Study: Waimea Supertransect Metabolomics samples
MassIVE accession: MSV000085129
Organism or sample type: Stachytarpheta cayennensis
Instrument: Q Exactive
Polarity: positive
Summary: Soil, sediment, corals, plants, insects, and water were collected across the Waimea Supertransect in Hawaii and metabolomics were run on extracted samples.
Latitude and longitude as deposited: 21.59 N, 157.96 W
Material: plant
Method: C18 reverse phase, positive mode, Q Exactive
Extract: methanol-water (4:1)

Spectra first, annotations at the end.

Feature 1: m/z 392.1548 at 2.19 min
79.0549(2)
81.0343(2) [C5H5O+]
85.0289(30) [C4H5O2+]
91.0394(2)
97.0288(10) [C5H5O2+]
99.0443(2)
107.0493(3) [C7H7O+]
109.0287(3) [C6H5O2+]
125.0598(3) [C7H9O2+]
127.0389(9) [C6H7O3+]
135.0440(11) [C8H7O2+]
145.0494(9) [C6H9O4+]
149.0231(11)
149.0596(33) [C9H9O2+]
150.0264(5)
153.0544(26) [C8H9O3+]
167.0701(100) [C9H11O3+]
177.0552(3) [C10H9O3+]
180.0864(2)
195.0651(43) [C10H11O4+ (loss of C6H15NO6)]
213.0753(9) [C10H13O5+ (loss of C6H13NO5)]
309.6918(2)
Feature 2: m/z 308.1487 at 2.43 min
85.0651(2) [C5H9O+]
87.0445(16) [C4H7O2+]
93.0704(2) [C7H9+]
120.0812(1) [C8H10N+ (loss of C8H12O5)]
158.0599(10) [C10H8NO+ (loss of C6H14O4)]
166.0865(1) [C9H12NO2+ (loss of C7H10O3)]
178.0857(6) [C10H12NO2+ (loss of C6H10O3)]
190.0860(25) [C11H12NO2+ (loss of C5H10O3)]
192.1016(1) [C11H14NO2+ (loss of C5H8O3)]
220.9050(1)
222.1123(25) [C12H16NO3+ (loss of C4H6O2)]
222.1340(1)
256.8969(1)
262.1436(7) [C15H20NO3+ (loss of CH2O2)]
274.9048(1)
276.1221(6)
308.1487(100) [precursor]
Feature 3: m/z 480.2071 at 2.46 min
75.0446(6) [C3H7O2+]
83.0496(12) [C5H7O+]
85.0289(100) [C4H5O2+]
97.0288(5) [C5H5O2+]
111.0442(6) [C6H7O2+]
127.0394(6) [C6H7O3+]
129.0547(46) [C6H9O3+]
137.0596(30) [C8H9O2+]
145.0495(4) [C6H9O4+]
147.0650(11) [C6H11O4+]
149.0599(6)
151.0755(5)
161.0595(4)
165.0547(4)
167.0703(5) [C9H11O3+]
175.0756(3)
179.0700(15) [C10H11O3+]
203.0709(4) [C12H11O3+]
221.0796(7)
247.0961(15) [C14H15O4+]
255.0865(3)
265.1075(3)
Feature 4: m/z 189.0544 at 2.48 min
88.9531(1)
103.0544(1) [C8H7+ (loss of C3H2O3)]
105.0702(1) [C8H9+ (loss of C3O3)]
118.0413(1)
129.0335(25) [C9H5O+ (loss of C2H4O2)]
131.0490(2) [C9H7O+ (loss of C2H2O2)]
146.0359(1)
161.0595(12) [C10H9O2+ (loss of CO)]
189.0544(100) [precursor]
Feature 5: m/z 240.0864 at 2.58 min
80.0502(1)
87.0445(26) [C4H7O2+ (loss of C7H7NO3)]
98.9754(1)
108.0446(4) [C6H6NO+ (loss of C5H8O4)]
126.0550(12) [C6H8NO2+ (loss of C5H6O3)]
134.0600(2) [C8H8NO+ (loss of C3H6O4)]
135.0678(2)
138.0551(1)
150.0913(1)
151.0751(1)
152.0706(3) [C8H10NO2+ (loss of C3H4O3)]
154.0497(36) [C7H8NO3+ (loss of C4H6O2)]
158.9964(1)
162.0550(4) [C9H8NO2+ (loss of C2H6O3)]
166.0864(5) [C9H12NO2+ (loss of C2H2O3)]
179.0700(3) [C10H11O3+ (loss of CH3NO2)]
180.0651(1)
190.0499(2) [C10H8NO3+ (loss of CH6O2)]
194.0811(15) [C10H12NO3+ (loss of CH2O2)]
212.0911(3) [C10H14NO4+ (loss of CO)]
222.0759(33) [C11H12NO4+ (loss of H2O)]
240.0863(100) [precursor]
Feature 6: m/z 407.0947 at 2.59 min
109.0649(7) [C7H9O+]
119.0498(5) [C8H7O+]
123.0443(7) [C7H7O2+]
137.0598(8) [C8H9O2+]
147.0439(10) [C9H7O2+]
165.0544(16) [C9H9O3+]
166.0580(10)
167.0597(8)
167.0715(5)
168.0736(7)
175.0389(72) [C10H7O3+]
176.0420(26)
177.0444(40)
193.0495(54) [C10H9O4+]
194.0526(24)
195.0545(34)
207.0649(5) [C11H11O4+]
209.0708(5)
225.0752(9) [C11H13O5+ (loss of C6H7NaO5)]
226.0791(7)
227.0822(9)
407.0943(100) [precursor]
Feature 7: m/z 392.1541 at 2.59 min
79.0548(2)
81.0342(1) [C5H5O+]
85.0289(23) [C4H5O2+]
91.0393(1)
97.0288(6) [C5H5O2+]
99.0443(1)
107.0494(5) [C7H7O+]
109.0286(3) [C6H5O2+]
121.0650(1) [C8H9O+]
125.0599(4) [C7H9O2+]
127.0389(6) [C6H7O3+]
135.0440(10) [C8H7O2+]
145.0496(7) [C6H9O4+]
149.0232(10)
149.0596(34) [C9H9O2+]
150.0268(5)
153.0545(21) [C8H9O3+]
167.0701(100) [C9H11O3+]
177.0543(2) [C10H9O3+]
195.0651(52) [C10H11O4+ (loss of C6H15NO6)]
213.0754(8) [C10H13O5+ (loss of C6H13NO5)]
Feature 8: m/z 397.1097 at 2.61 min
175.1212(7)
185.0432(9) [C6H10NaO5+]
213.1234(11)
217.0466(7) [C10H10NaO4+ (loss of C6H12O6)]
235.0579(45) [C10H12NaO5+ (loss of C6H10O5)]
397.1091(100) [precursor]

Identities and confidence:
1 (392.1548): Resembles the [M+NH4]+ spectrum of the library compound (COc1c(CCC(=O)O)cccc1OC1OC(CO)C(O)C(O)C1O, m/z 376.1602); the precursor differs by +O. Ion C16H26NO10+, neutral C16H22O10. The scaffold is a hypothesis.
2 (308.1487): Ion formula C16H22NO5+; adduct and structure open.
3 (480.2071): [M+NH4]+ of C20H30O12. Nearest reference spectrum Verbasoside, CC1OC(OC2C(O)C(CO)OC(OCCc3ccc(O)c(O)c3)C2O)C(O)C(O)C1O; the fit is partial, so an isomer is as likely. Class: Organic oxygen compounds > Organooxygen compounds.
4 (189.0544): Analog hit: Sinapyl alcohol | COc1cc(C=CCO)cc(OC)c1O | [M+H-H2O]+ | delta -4.0313 | -H4. That gives C11H9O3+. The scaffold is a hypothesis.
5 (240.0864): Likely formula C11H13NO5 ([M+H]+, ion C11H14NO5+).
6 (407.0947): Likely formula C17H20O10 ([M+Na]+, ion C17H20NaO10+). This ion alone may not settle the call.
7 (392.1541): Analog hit: a known compound | COc1c(CCC(=O)O)cccc1OC1OC(CO)C(O)C(O)C1O | [M+NH4]+ | delta +15.9949 | +O. Formula C16H22O10, [M+NH4]+. The formula is firmer than the structure.
8 (397.1097): Likely formula C16H22O10 ([M+Na]+, ion C16H22NaO10+).
Chance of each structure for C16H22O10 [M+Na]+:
- 0.34 Geniposidic acid, O=C(O)C1=COC(OC2OC(CO)C(O)C(O)C2O)C2C(CO)=CCC12
- 0.03 Secologanic acid, C=CC1C(OC2OC(CO)C(O)C(O)C2O)OC=C2C(=O)OC(O)CC21
- 0.63 other
